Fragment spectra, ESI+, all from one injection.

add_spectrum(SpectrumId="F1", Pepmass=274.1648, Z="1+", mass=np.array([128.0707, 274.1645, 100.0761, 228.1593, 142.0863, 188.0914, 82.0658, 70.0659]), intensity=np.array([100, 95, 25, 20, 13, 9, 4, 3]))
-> C13H24NO5+; most likely C13H23NO5 as [M+H]+. No structure assigned. Class: Carboxylic acids and derivatives. Estimated probability 0.98. Eluted at 4.9 min.
Peak formulas, by exact mass: m/z 100.0761 C5H10NO+; m/z 128.0707 C6H10NO2+; m/z 142.0863 C7H12NO2+; m/z 188.0914 C8H14NO4+ (C5H10O lost); m/z 228.1593 C12H22NO3+ (CH2O2 lost); m/z 274.1645 C13H24NO5+ precursor
Structure candidates for C13H23NO5 [M+H]+, most likely first: 0.19 O=C(CCN1CCCC1C(=O)O)OCCCCCO (in silico); 0.81 not listed

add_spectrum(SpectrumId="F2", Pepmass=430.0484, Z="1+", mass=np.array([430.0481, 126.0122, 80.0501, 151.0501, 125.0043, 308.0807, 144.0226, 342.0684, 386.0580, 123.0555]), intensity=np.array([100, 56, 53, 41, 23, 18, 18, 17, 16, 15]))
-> C15H9FN9O4S+ fits the precursor and fragments; [M+H]+ of C15H8FN9O4S. Structure not assigned. Eluted at 4.9 min.
Peak formulas, by exact mass: m/z 126.0122 C4H4N3S+; m/z 308.0807 C13H7FN9+; m/z 342.0684 C13H9FN9S+ (C2O4 lost); m/z 386.0580 C14H9FN9O2S+ (CO2 lost); m/z 430.0481 C15H9FN9O4S+ precursor

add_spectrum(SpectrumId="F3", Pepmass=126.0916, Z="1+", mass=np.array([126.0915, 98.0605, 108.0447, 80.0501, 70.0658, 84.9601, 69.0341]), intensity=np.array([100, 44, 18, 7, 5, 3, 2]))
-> Ion formula C7H12NO+; adduct and structure open. May be an in-source fragment. Estimated probability 0.99. Eluted at 5.0 min.
Peak formulas, by exact mass: m/z 69.0341 C4H5O+ (C3H7N lost); m/z 70.0658 C4H8N+ (C3H4O lost); m/z 80.0501 C5H6N+ (C2H6O lost); m/z 98.0605 C5H8NO+ (C2H4 lost); m/z 126.0915 C7H12NO+ precursor

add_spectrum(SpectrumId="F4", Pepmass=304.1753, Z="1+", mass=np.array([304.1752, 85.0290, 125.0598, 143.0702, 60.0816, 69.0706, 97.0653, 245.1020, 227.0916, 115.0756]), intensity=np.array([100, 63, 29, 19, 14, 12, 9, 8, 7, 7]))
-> Fragments are those of a acylcarnitine. Mass fits CAR 7:1;O2, C14H25NO6, as [M+H]+. Eluted at 5.0 min.
Peak formulas, by exact mass: m/z 60.0816 C3H10N+; m/z 69.0706 C5H9+; m/z 85.0290 C4H5O2+; m/z 97.0653 C6H9O+; m/z 115.0756 C6H11O2+; m/z 125.0598 C7H9O2+; m/z 143.0702 C7H11O3+; m/z 227.0916 C11H15O5+ (C3H11NO lost); m/z 245.1020 C11H17O6+ (C3H9N lost); m/z 304.1752 C14H26NO6+ precursor

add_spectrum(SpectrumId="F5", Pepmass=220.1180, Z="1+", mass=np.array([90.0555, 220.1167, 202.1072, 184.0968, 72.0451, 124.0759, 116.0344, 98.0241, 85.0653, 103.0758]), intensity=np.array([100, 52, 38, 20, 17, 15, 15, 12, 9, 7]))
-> C9H17NO5, seen as [M+H]+. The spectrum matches pantothenic acid, CC(C)(CO)C(O)C(=O)NCCC(=O)O (MSI level 2). (Organooxygen compounds). Eluted at 4.9 min.
Peak formulas, by exact mass: m/z 72.0451 C3H6NO+; m/z 85.0653 C5H9O+; m/z 90.0555 C3H8NO2+; m/z 98.0241 C4H4NO2+; m/z 103.0758 C5H11O2+ (*C(O)C(C)(C)CO); m/z 116.0344 C4H6NO3+ (*C(=O)NCCC(=O)O); m/z 124.0759 C7H10NO+ (C2H8O4 lost); m/z 184.0968 C9H14NO3+ (2 H2O lost); m/z 202.1072 C9H16NO4+ (H2O lost); m/z 220.1167 C9H18NO5+ precursor

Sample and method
Organism or sample type: Homo sapiens
Study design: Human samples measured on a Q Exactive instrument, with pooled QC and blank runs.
Method: Q Exactive
Dataset: data grenoble-08-06-2020-blabla
